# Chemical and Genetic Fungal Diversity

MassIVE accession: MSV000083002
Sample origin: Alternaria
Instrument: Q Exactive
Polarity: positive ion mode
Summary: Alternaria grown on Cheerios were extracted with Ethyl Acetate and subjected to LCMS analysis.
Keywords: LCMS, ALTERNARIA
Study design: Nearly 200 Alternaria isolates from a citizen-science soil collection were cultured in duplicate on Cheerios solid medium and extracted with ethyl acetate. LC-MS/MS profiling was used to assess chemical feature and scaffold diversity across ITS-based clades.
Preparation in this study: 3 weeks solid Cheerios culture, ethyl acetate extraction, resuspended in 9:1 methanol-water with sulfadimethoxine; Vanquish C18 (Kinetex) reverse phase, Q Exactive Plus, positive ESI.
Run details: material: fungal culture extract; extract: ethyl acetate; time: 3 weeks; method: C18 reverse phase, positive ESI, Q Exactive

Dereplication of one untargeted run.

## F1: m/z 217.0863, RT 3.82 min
129.0699|7 (C10H9+) / 157.0648|4 (C11H9O+) / 158.0726|3 / 161.0961|6 (C11H13O+)
174.0676|19 (C11H10O2+•) / 175.0753|13 (C11H11O2+) / 185.0599|4 (C12H9O2+) / 188.0832|5
189.0911|74 (C12H13O2+) / 190.0946|6 / 199.0753|5 (C13H11O2+) / 217.0858|100 (precursor)
Assignment: Composition C13H13O3+; not identified further.

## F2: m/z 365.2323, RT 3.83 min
95.0481|34 / 109.1013|54 (C8H13+) / 119.0856|33 (C9H11+) / 121.1013|39
123.0441|72 (C7H7O2+) / 141.0547|47 (C7H9O3+) / 145.1013|23 (C11H13+) / 147.1169|35 (C11H15+)
172.0969|26 / 187.1482|23 (C14H19+) / 189.1639|62 (C14H21+) / 221.1170|45 (C13H17O3+)
231.1382|23 (C15H19O2+) / 249.1484|28 (C15H21O3+) / 311.2006|39 (C21H27O2+) / 329.2111|100 (C21H29O3+)
347.2216|66 (C21H31O4+) / 365.2332|29 (precursor)
Assignment: Composition C21H33O5+; not identified further.

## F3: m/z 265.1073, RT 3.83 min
97.0649|6 (C6H9O+) / 151.0390|32 (C8H7O3+) / 175.0756|4 (C11H11O2+) / 175.1117|5 (C12H15O+)
187.1119|5 (C13H15O+) / 191.0705|10 (C11H11O3+) / 201.0912|22 (C13H13O2+) / 203.0703|6 (C12H11O3+)
211.0755|5 (C14H11O2+) / 219.0655|11 (C12H11O4+) / 219.1007|7 / 229.0861|41 (C14H13O3+)
247.0966|100 (C14H15O4+) / 248.0999|8 / 265.1064|40 (precursor)
Assignment: Likely formula C14H16O5 ([M+H]+, ion C14H17O5+).
Chance of each structure for C14H16O5 [M+H]+: CC(=CCc1cc(C(=O)O)ccc1O)CCC(=O)O (in silico): 0.11; other: 0.89

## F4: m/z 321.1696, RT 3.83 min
95.0492|25 (C6H7O+) / 121.1012|37 / 123.0441|50 (C7H7O2+) / 141.0547|28 (C7H9O3+)
145.1012|27 (C11H13+) / 161.0961|28 (C11H13O+) / 163.1117|100 (C11H15O+) / 175.1118|21 (C12H15O+)
181.1223|68 (C11H17O2+) / 225.1274|19 (C16H17O+) / 231.0652|16 / 239.1431|24 (C17H19O+)
243.1379|17 (C16H19O2+) / 257.1537|35 (C17H21O2+) / 267.1382|55 (C18H19O2+) / 285.1486|73 (C18H21O3+)
303.1591|80 (C18H23O4+) / 321.1695|92 (precursor)
Assignment: Composition C18H25O5+; not identified further.

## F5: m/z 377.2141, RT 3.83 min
123.0442|6 / 163.0727|43 (C6H7N6+) / 177.0884|94 (C7H9N6+) / 178.0924|4
207.0989|100 (C8H11N6O+) / 208.1023|5 / 239.1251|13 / 253.1410|5
269.1357|21 / 283.1514|29 (C11H19N6O3+) / 341.2114|4 / 359.2213|7
Assignment: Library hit: COCN(CO)c1nc(N(COC)COC)nc(N(COC)COC)n1; C14H28N6O6; [M+H]+.

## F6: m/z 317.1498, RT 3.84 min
120.0809|16 (C8H10N+) / 148.0757|100 (C9H10NO+) / 149.0792|4 / 257.0800|5
299.1390|10 (C17H19N2O3+)
Assignment: Tentative composition C17H21N2O4+.

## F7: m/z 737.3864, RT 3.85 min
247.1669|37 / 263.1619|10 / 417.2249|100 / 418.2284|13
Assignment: No annotation.

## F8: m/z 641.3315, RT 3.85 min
123.0441|7 (C7H7O2+) / 141.0548|4 (C7H9O3+) / 145.1012|5 (C11H13+) / 161.0961|5 (C11H13O+)
163.1118|17 (C11H15O+) / 181.1223|15 (C11H17O2+) / 239.1431|4 (C17H19O+) / 257.1537|7 (C17H21O2+)
267.1382|13 (C18H19O2+) / 285.1485|19 (C18H21O3+) / 303.1591|25 (C18H23O4+) / 321.1695|100 (C18H25O5+)
322.1731|10
Assignment: Composition C36H49O10+; not identified further.

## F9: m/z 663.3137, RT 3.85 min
163.0366|6 (C7H8NaO3+) / 203.1043|14 (C11H16NaO2+) / 343.1514|100 (C18H24NaO5+) / 344.1548|12
Assignment: Composition C36H48NaO10+; not identified further.

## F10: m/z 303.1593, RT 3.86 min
95.0491|12 (C6H7O+) / 113.0597|10 (C6H9O2+) / 123.0440|43 (C7H7O2+) / 141.0546|11 (C7H9O3+)
145.1012|24 (C11H13+) / 161.0961|37 (C11H13O+) / 163.1117|77 (C11H15O+) / 175.1117|18 (C12H15O+)
225.1273|14 (C16H17O+) / 231.0652|33 (C13H11O4+) / 239.1430|16 (C17H19O+) / 243.1379|9 (C16H19O2+)
249.1273|10 (C18H17O+) / 257.0445|12 / 257.1535|23 (C17H21O2+) / 267.1380|31 (C18H19O2+)
285.1485|48 (C18H21O3+) / 303.1590|100 (precursor)
Assignment: Composition C18H23O4+; not identified further.

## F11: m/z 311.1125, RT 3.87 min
108.0444|30 / 123.0441|21 (C7H7O2+) / 156.0114|71 / 156.0768|72
189.0912|20 (C12H13O2+) / 201.0912|24 (C13H13O2+) / 217.0859|26 (C13H13O3+) / 225.1272|35
229.0860|27 (C14H13O3+) / 231.1016|55 (C14H15O3+) / 233.0809|42 (C13H13O4+) / 247.0967|26 (C14H15O4+)
249.1119|23 (C14H17O4+) / 251.0910|21 (C13H15O5+) / 257.0810|23 (C15H13O4+) / 275.0916|100 (C15H15O5+)
293.1021|66 (C15H17O6+) / 293.1868|28
Assignment: Likely formula C15H18O7 ([M+H]+, ion C15H19O7+).

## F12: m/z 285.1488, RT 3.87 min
95.0492|5 (C6H7O+) / 123.0441|9 (C7H7O2+) / 145.1012|14 (C11H13+) / 159.0803|4 (C11H11O+)
161.0961|9 (C11H13O+) / 175.1117|5 (C12H15O+) / 197.1327|5 (C15H17+) / 207.1169|6 (C16H15+)
221.1328|9 (C17H17+) / 223.1121|6 (C16H15O+) / 225.1274|22 (C16H17O+) / 239.1430|18 (C17H19O+)
243.1380|5 (C16H19O2+) / 249.0759|12 / 249.1276|14 (C18H17O+) / 257.1539|6 (C17H21O2+)
267.1381|39 (C18H19O2+) / 285.1487|100 (precursor)
Assignment: Composition C18H21O3+; not identified further.

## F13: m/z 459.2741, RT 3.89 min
85.0648|6 (C5H9O+) / 121.0649|5 (C8H9O+) / 123.0805|8 (C8H11O+) / 173.0962|6 (C12H13O+)
257.0810|8 (C15H13O4+) / 281.1536|6 (C19H21O2+) / 309.1848|15 (C21H25O2+) / 327.1956|12 (C21H27O3+)
335.2006|11 / 355.1904|6 (C22H27O4+) / 387.2319|9 (C27H31O2+) / 405.2424|35 (C27H33O3+)
406.2455|7 / 423.2530|100 (C27H35O4+) / 424.2563|17 / 441.2634|49 (C27H37O5+)
442.2669|9 / 459.2741|52 (precursor)
Assignment: Composition C27H39O6+; not identified further. Likely class: Steroids and steroid derivatives.

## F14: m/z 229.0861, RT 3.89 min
141.0699|1 (C11H9+) / 169.0647|3 (C12H9O+) / 173.0962|2 (C12H13O+) / 183.0805|1 (C13H11O+)
186.0676|2 / 187.0754|1 (C12H11O2+) / 197.0598|3 (C13H9O2+) / 198.0675|4 (C13H10O2+•)
201.0911|25 (C13H13O2+) / 202.0944|2 / 211.0754|12 (C14H11O2+) / 212.0790|1
214.0625|3 (C13H10O3+•) / 229.0859|100 (precursor)
Assignment: Composition C14H13O3+; not identified further. Co-elutes with F11, which gives this ion as a fragment: possibly formed in the source.

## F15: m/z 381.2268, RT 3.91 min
81.0699|24 (C6H9+) / 95.0492|22 (C6H7O+) / 95.0856|25 (C7H11+) / 107.0855|27 (C8H11+)
109.1012|22 (C8H13+) / 123.0441|66 (C7H7O2+) / 141.0547|36 (C7H9O3+) / 145.1012|25 (C11H13+)
177.0911|22 (C11H13O2+) / 187.1482|22 (C14H19+) / 205.1588|27 (C14H21O+) / 223.1692|30 (C14H23O2+)
279.0863|29 / 309.1849|28 (C21H25O2+) / 327.1954|51 (C21H27O3+) / 345.0967|26
345.2058|73 (C21H29O4+) / 363.2169|100 (C21H31O5+)
Assignment: Composition C21H33O6+; not identified further.

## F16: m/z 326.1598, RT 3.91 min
81.0699|56 (C6H9+) / 100.0394|34 (C4H6NO2+) / 109.0649|33 (C7H9O+) / 123.0441|33 (C7H7O2+)
144.0656|48 (C6H10NO3+) / 165.0910|53 (C10H13O2+) / 182.0813|44 (C9H12NO3+) / 182.1175|31 (C10H16NO2+)
188.0555|81 (C7H10NO5+) / 200.0914|59 (C9H14NO4+) / 229.1225|30 (C15H17O2+) / 236.1281|32 (C13H18NO3+)
246.1126|55 (C14H16NO3+) / 264.1232|44 (C14H18NO4+) / 272.1283|51 (C16H18NO3+) / 280.1544|77 (C15H22NO4+)
290.1388|100 (C16H20NO4+) / 308.1491|94 (C16H22NO5+)
Assignment: Likely formula C16H23NO6 ([M+H]+, ion C16H24NO6+).

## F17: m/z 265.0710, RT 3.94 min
163.0389|6 (C9H7O3+) / 175.0755|6 (C11H11O2+) / 177.0546|5 (C10H9O3+) / 191.0704|9 (C11H11O3+)
201.0547|7 (C12H9O3+) / 203.0703|100 (C12H11O3+) / 204.0738|8 / 219.0652|34 (C12H11O4+)
229.0496|25 (C13H9O4+) / 247.0602|31 (C13H11O5+) / 247.1694|5 / 248.1279|5
265.0708|37 (precursor)
Assignment: Likely formula C13H12O6 ([M+H]+, ion C13H13O6+).

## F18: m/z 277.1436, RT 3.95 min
81.0700|9 (C6H9+) / 95.0492|21 (C6H7O+) / 123.0441|24 (C7H7O2+) / 123.0805|59 (C8H11O+)
155.0703|23 (C8H11O3+) / 157.1012|17 (C12H13+) / 175.1118|39 (C12H15O+) / 185.0962|30 (C13H13O+)
203.1067|99 (C13H15O2+) / 217.1223|26 (C14H17O2+) / 231.0656|12 / 235.1329|100 (C14H19O3+)
236.1363|8 / 245.1172|24 (C15H17O3+) / 258.0843|10 / 259.0599|11
259.0875|9 / 277.1434|57 (precursor)
Assignment: Composition C16H21O4+; not identified further.

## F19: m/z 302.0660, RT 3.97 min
228.0655|4 (C13H10NO3+) / 231.0653|32 (C13H11O4+) / 247.0237|7 (C12H7O6+) / 256.0605|6 (C14H10NO4+)
257.0442|12 (C14H9O5+) / 261.0759|10 / 284.0553|100 (C15H10NO5+) / 285.0586|10
302.0659|93 (precursor)
Assignment: Likely formula C15H11NO6 ([M+H]+, ion C15H12NO6+).

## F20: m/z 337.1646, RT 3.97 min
87.0441|84 (C4H7O2+) / 115.0390|33 (C5H7O3+) / 119.0856|62 (C9H11+) / 133.1012|42 (C10H13+)
145.1012|25 (C11H13+) / 161.0961|100 (C11H13O+) / 177.1274|77 (C12H17O+) / 179.1067|73 (C11H15O2+)
213.1274|27 (C15H17O+) / 237.1277|25 (C17H17O+) / 240.9669|41 / 241.1224|54 (C16H17O2+)
255.1380|50 (C17H19O2+) / 273.1487|32 (C17H21O3+) / 283.1330|78 (C18H19O3+) / 301.1434|90 (C18H21O4+)
319.1538|68 (C18H23O5+) / 337.1624|31 (precursor)
Assignment: Likely formula C18H24O6 ([M+H]+, ion C18H25O6+).

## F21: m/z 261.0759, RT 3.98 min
107.0855|2 / 120.0808|4 / 124.0393|3 / 173.0961|3 (C12H13O+)
177.0910|8 (C11H13O2+) / 187.0753|8 (C12H11O2+) / 189.0910|2 (C12H13O2+) / 191.0703|7 (C11H11O3+)
205.0860|10 (C12H13O3+) / 215.0701|11 (C13H11O3+) / 217.0859|35 (C13H13O3+) / 218.0894|2
219.0651|13 (C12H11O4+) / 233.0809|16 (C13H13O4+) / 243.0293|4 / 243.0652|26 (C14H11O4+)
243.1370|2 / 261.0756|100 (precursor)
Assignment: The ion is best explained as C14H13O5+.

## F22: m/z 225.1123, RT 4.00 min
67.0544|10 (C5H7+) / 81.0699|11 (C6H9+) / 93.0699|10 (C7H9+) / 95.0491|8 (C6H7O+)
95.0855|7 (C7H11+) / 97.0284|14 (C5H5O2+) / 105.0699|4 (C8H9+) / 109.1012|8 (C8H13+)
119.0856|22 (C9H11+) / 123.0440|100 (C7H7O2+) / 123.0803|16 (C8H11O+) / 137.0961|29 (C9H13O+)
147.0804|30 (C10H11O+) / 163.0727|7 / 165.0910|26 (C10H13O2+) / 183.1017|17 (C10H15O3+)
184.0964|23 / 225.1111|29 (precursor)
Assignment: Composition C12H17O4+; not identified further.

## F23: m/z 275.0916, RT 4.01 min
69.0336|5 (C4H5O+) / 198.0676|4 / 201.0911|12 (C13H13O2+) / 211.0754|7 (C14H11O2+)
213.0910|5 (C14H13O2+) / 229.0860|24 (C14H13O3+) / 231.1015|6 (C14H15O3+) / 239.0702|15 (C15H11O3+)
257.0808|100 (C15H13O4+) / 258.0843|9 / 275.0915|35 (precursor)
Assignment: Composition C15H15O5+; not identified further. Likely class: Benzopyrans.

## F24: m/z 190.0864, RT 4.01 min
67.0544|1 (C5H7+) / 80.0495|4 (C5H6N+) / 81.0336|1 (C5H5O+) / 94.0651|1 (C6H8N+)
106.0652|2 (C7H8N+) / 108.0444|1 (C6H6NO+) / 108.0809|1 (C7H10N+) / 117.0699|2 (C9H9+)
118.0651|3 (C8H8N+) / 132.0808|3 (C9H10N+) / 134.0965|11 (C9H12N+) / 144.0808|6 (C10H10N+)
146.0600|1 (C9H8NO+) / 147.0441|1 (C9H7O2+) / 149.0234|1 / 162.0913|11 (C10H12NO+)
172.0757|3 (C11H10NO+) / 190.0863|100 (precursor)
Assignment: Composition C11H12NO2+; not identified further.

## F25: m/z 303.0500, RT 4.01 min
113.0597|14 / 163.1118|4 / 186.0550|10 / 203.0703|5 (C12H11O3+)
215.0702|10 (C13H11O3+) / 231.0652|63 (C13H11O4+) / 232.0685|4 / 247.0238|18 (C12H7O6+)
257.0444|20 (C14H9O5+) / 259.0609|4 (C14H11O5+) / 261.0762|7 / 261.1097|24
262.1130|6 / 271.0239|7 / 275.0551|8 (C14H11O6+) / 284.0551|10
285.1486|4 / 303.0496|100 (precursor)
Assignment: Composition C15H11O7+; not identified further.

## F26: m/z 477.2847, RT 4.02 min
85.0631|32 / 109.0629|16 / 113.0577|28 / 123.0784|10
137.0939|11 / 281.1539|12 / 293.1897|17 / 309.1852|10
311.2004|28 (C21H27O2+) / 335.2006|13 / 387.2319|12 (C27H31O2+) / 405.2423|42 (C27H33O3+)
423.2529|60 (C27H35O4+) / 441.2633|100 (C27H37O5+) / 442.2662|15 / 459.2741|68 (C27H39O6+)
460.2770|12 / 477.2853|94 (precursor)
Assignment: Composition C27H41O7+; not identified further.

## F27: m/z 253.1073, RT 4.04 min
189.0911|5 (C12H13O2+) / 191.1068|28 (C12H15O2+) / 193.0496|4 (C10H9O4+) / 198.0181|5
217.0860|100 (C13H13O3+) / 218.0893|7 / 235.0965|34 (C13H15O4+) / 253.1053|14 (precursor)
Assignment: Likely formula C13H16O5 ([M+H]+, ion C13H17O5+).

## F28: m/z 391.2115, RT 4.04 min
71.0856|15 (C5H11+) / 95.0492|20 (C6H7O+) / 99.0441|26 (C5H7O2+) / 123.0441|50 (C7H7O2+)
145.1012|38 (C11H13+) / 149.0234|100 (C8H5O3+) / 167.0339|14 (C8H7O4+) / 201.1275|17 (C14H17O+)
219.1380|94 (C14H19O2+) / 227.1067|32 (C15H15O2+) / 277.1597|13 (C20H21O+) / 295.1693|32 (C20H23O2+)
323.1643|27 (C21H23O3+) / 341.1746|79 (C21H25O4+) / 355.1904|17 (C22H27O4+) / 373.1610|15
373.2016|53 (C22H29O5+) / 391.2121|54 (precursor)
Assignment: Composition C22H31O6+; not identified further.

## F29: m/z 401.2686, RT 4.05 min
81.0699|73 (C6H9+) / 93.0699|76 (C7H9+) / 95.0856|100 (C7H11+) / 105.0699|42 (C8H9+)
107.0856|82 (C8H11+) / 109.1012|72 (C8H13+) / 119.0856|55 (C9H11+) / 121.1012|59
123.0805|40 (C8H11O+) / 133.1012|61 (C10H13+) / 135.1169|46 (C10H15+) / 145.1012|36 (C11H13+)
147.1169|44 (C11H15+) / 159.1169|46 (C12H15+) / 161.1324|35 (C12H17+) / 365.2474|50 (C25H33O2+)
383.2579|64 (C25H35O3+) / 401.2689|76 (precursor)
Assignment: Composition C25H37O4+; not identified further.
